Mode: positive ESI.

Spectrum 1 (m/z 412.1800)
55.0555 10 C4H7+
57.0346 14 C3H5O+
73.0658 70 C4H9O+
101.0238 11 C4H5O3+
101.0605 100 C5H9O2+
103.0395 15 C4H7O3+
107.0499 21 C7H7O+
115.0395 16 C5H7O3+
115.0758 45 C6H11O2+
117.0551 46 C5H9O3+
129.0549 12 C6H9O3+
143.0707 61
145.0499 29 C6H9O4+
155.0705 16 C8H11O3+
171.0652 20 C8H11O4+
173.0814 10 C8H13O4+
175.0604 16 C7H11O5+
187.0600 11 C8H11O5+
187.0973 10 C9H15O4+
189.0760 51 C8H13O5+
191.0550 9 C7H11O6+
197.0810 18 C10H13O4+
217.0705 11 C9H13O6+
255.1021 13
259.0823 13
287.0768 10
341.1242 17 C16H21O8+ loss of H9NO3
359.1339 23 C16H23O9+ loss of 2 H2O + NH3
Result: Ion C16H30NO11+, likely [M+NH4]+ of C16H26O11; structure open. Confidence 0.95. Observed at 3.6 min.

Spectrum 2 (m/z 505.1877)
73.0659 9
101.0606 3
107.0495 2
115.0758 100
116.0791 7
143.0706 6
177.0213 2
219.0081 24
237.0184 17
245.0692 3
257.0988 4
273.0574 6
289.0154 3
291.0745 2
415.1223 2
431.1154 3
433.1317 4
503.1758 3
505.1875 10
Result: Unknown. Observed at 3.7 min.

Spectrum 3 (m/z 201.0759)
57.0346 8 C3H5O+
71.0501 9 C4H7O+
73.0294 10 C3H5O2+
73.0658 100 C4H9O+
83.0499 19 C5H7O+
85.0292 13 C4H5O2+
85.0656 8 C5H9O+
86.0608 11
87.0449 5 C4H7O2+
88.0765 27
99.0448 22 C5H7O2+
101.0240 91 C4H5O3+
101.0604 99 C5H9O2+
102.0638 7
109.0289 22 C6H5O2+ loss of C3H8O3
111.0445 42 C6H7O2+ loss of C3H6O3
113.0601 12 C6H9O2+ loss of C3H4O3
127.0394 10 C6H7O3+ loss of C3H6O2
128.0710 6
129.0551 82 C6H9O3+ loss of C3H4O2
130.0867 20
139.0756 49 C8H11O2+ loss of CH2O3
140.0789 9
141.0914 15
155.0703 6 C8H11O3+ loss of CH2O2
181.0862 7
199.0964 6
201.0763 14 C9H13O5+ precursor
Result: Tentative composition C9H13O5+. Confidence 0.82. Observed at 3.7 min.

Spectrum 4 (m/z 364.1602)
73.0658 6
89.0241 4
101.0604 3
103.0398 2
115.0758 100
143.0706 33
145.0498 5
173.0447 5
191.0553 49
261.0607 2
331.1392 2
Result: No annotation. Observed at 3.8 min.

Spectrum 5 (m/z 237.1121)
55.0553 3
56.9659 2
57.0710 2
73.0658 100 C4H9O+
74.0691 4
83.0865 2
91.0550 8 C7H7+
101.0605 12 C5H9O2+
105.0345 6 C7H5O+
107.0498 61 C7H7O+
108.0531 5
113.0602 6 C6H9O2+
119.0495 25 C8H7O+
120.0529 2
121.0289 3
123.0444 7 C7H7O2+
123.0810 4
131.0707 34 C6H11O3+
137.0601 59 C8H9O2+
138.0635 5
143.0710 3
147.0444 7 C9H7O2+ loss of C4H10O2
151.0757 2
165.0546 9 C9H9O3+ loss of C4H8O
178.0329 3
179.0705 9 C10H11O3+ loss of C3H6O
181.1226 4 C11H17O2+ loss of C2O2
237.1120 26 C13H17O4+ precursor
Result: Ion C13H17O4+, likely [M+H]+ of C13H16O4; structure open. Confidence 0.95. Observed at 3.8 min.

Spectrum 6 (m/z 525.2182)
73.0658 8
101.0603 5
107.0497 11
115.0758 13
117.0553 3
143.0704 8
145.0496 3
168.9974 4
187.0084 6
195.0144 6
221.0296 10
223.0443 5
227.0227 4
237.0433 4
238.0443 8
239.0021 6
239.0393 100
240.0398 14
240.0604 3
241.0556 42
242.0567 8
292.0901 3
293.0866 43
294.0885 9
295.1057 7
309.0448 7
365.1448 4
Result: No confident match or formula. Observed at 3.9 min.

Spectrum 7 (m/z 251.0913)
59.0502 7 C3H7O+
71.0502 13 C4H7O+
73.0658 36 C4H9O+
86.0972 12
95.0500 35 C6H7O+
101.0605 7 C5H9O2+
105.0705 26 C8H9+
107.0497 33 C7H7O+
115.0758 83 C6H11O2+
121.0289 100 C7H5O2+
122.0324 8
123.0444 7 C7H7O2+
131.0708 29 C6H11O3+
135.0446 59 C8H7O2+
135.0809 14 C9H11O+
137.0058 9
139.0758 19 C8H11O2+
143.0707 50
151.0392 82 C8H7O3+
161.0237 7 C9H5O3+ loss of C4H10O2
163.0392 7 C9H7O3+ loss of C4H8O2
179.0344 7 C9H7O4+ loss of C4H8O
181.0863 20 C10H13O3+ loss of C3H2O2
189.0923 8 C12H13O2+ loss of CH2O3
211.1445 28
215.0917 7
233.0807 11 C13H13O4+ loss of H2O
234.0221 23
Result: Best formula C13H14O5 as [M+H]+; not identified further. Observed at 4.0 min.

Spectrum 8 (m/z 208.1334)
56.9659 2
72.0454 5 C3H6NO+
86.0609 17 C4H8NO+
105.0706 100 C8H9+
106.0738 9
107.0498 11 C7H7O+
114.0555 32 C5H8NO2+ loss of C7H10
120.0813 6 C8H10N+ loss of C4H8O2
130.0657 4
135.0809 2
148.0759 34 C9H10NO+ loss of C3H8O
149.0794 4
208.1334 10 C12H18NO2+ precursor
Result: Composition C12H18NO2+; not identified further. Confidence 1.00. Observed at 4.0 min.

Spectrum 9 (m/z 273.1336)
69.0709 2
71.0502 3
73.0294 3
73.0658 100 C4H9O+
74.0691 5
85.0292 6 C4H5O2+
101.0241 58 C4H5O3+
101.0605 40 C5H9O2+
102.0275 3
102.0636 3
103.0396 2
111.0445 3
113.0602 2
115.0760 2
129.0188 3
129.0551 8 C6H9O3+
143.0706 4
155.0704 31 C8H11O3+
156.0739 3
171.0653 3
173.0811 4 C8H13O4+
183.0655 13 C9H11O4+ loss of C4H10O2
199.0602 3
201.0761 18 C9H13O5+ loss of C4H8O
273.1328 6 C13H21O6+ precursor
Result: Formula only (level 4): ion C13H21O6+; adduct uncertain. Observed at 4.0 min.

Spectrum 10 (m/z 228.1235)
69.0345 3
69.0709 5 C5H9+
73.0658 6 C4H9O+
86.0609 100 C4H8NO+
86.0972 15 C5H12N+
87.0449 5 C4H7O2+
87.0642 5
101.0241 4
101.0604 11 C5H9O2+
111.0445 2
114.0555 2
115.0758 6 C6H11O2+
129.0551 3
138.0553 7 C7H8NO2+ loss of C4H10O2
141.0913 5 C8H13O2+ loss of C3H5NO2
143.0707 12
153.0548 4
156.0656 4
167.1067 2
171.0209 4
181.1341 2
204.9653 3
210.1127 2
Result: Ion C11H18NO4+, likely [M+H]+ of C11H17NO4; structure open. Confidence 0.74. Observed at 4.1 min.

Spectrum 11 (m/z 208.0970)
120.0813 100 C8H10N+ phenylalanine immonium
121.0845 10
149.0598 2 C9H9O2+ from *C(Cc1ccccc1)C(=O)O
162.0914 17 C10H12NO+ loss of CH2O2
166.0863 42 C9H12NO2+ loss of C2H2O
167.0897 5
Result: Level 2: N-acetylphenylalanine | C11H13NO3 | [M+H]+ | CC(=O)NC(Cc1ccccc1)C(=O)O. Observed at 4.2 min.

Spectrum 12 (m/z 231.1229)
57.0346 7 C3H5O+
69.0709 13 C5H9+
71.0502 12 C4H7O+
73.0658 74 C4H9O+
85.0292 100 C4H5O2+
86.0609 15
86.0973 12
87.0449 13 C4H7O2+
88.0765 8
99.0449 7 C5H7O2+
101.0241 7 C4H5O3+
101.0604 51 C5H9O2+
103.0396 9 C4H7O3+
113.0238 14 C5H5O3+
113.0602 11 C6H9O2+
115.0394 8 C5H7O3+
115.0758 9 C6H11O2+
117.0551 14 C5H9O3+
129.0554 6 C6H9O3+
131.0344 13 C5H7O4+
131.0708 34 C6H11O3+
141.0550 10 C7H9O3+ loss of C4H10O2
143.0706 13
159.0653 13 C7H11O4+ loss of C4H8O
171.0209 9
213.1123 22 C11H17O4+ loss of H2O
229.1414 13
231.1229 23 C11H19O5+ precursor
Result: Best formula C11H18O5 as [M+H]+; not identified further. Observed at 4.2 min.

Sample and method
Sample origin: Fusarium fujikuroi
Acquired on: Q Exactive
Study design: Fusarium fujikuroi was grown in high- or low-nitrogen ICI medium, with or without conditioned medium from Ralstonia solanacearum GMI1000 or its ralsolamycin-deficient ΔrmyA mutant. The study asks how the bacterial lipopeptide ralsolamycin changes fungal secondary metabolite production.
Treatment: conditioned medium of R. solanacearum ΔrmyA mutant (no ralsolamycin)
Material: culture extract
Medium: high-nitrogen ICI medium (60 mM NH4NO3)
Study: Fusarium
Keywords: Co-Culture 10% ICI 100% ICI
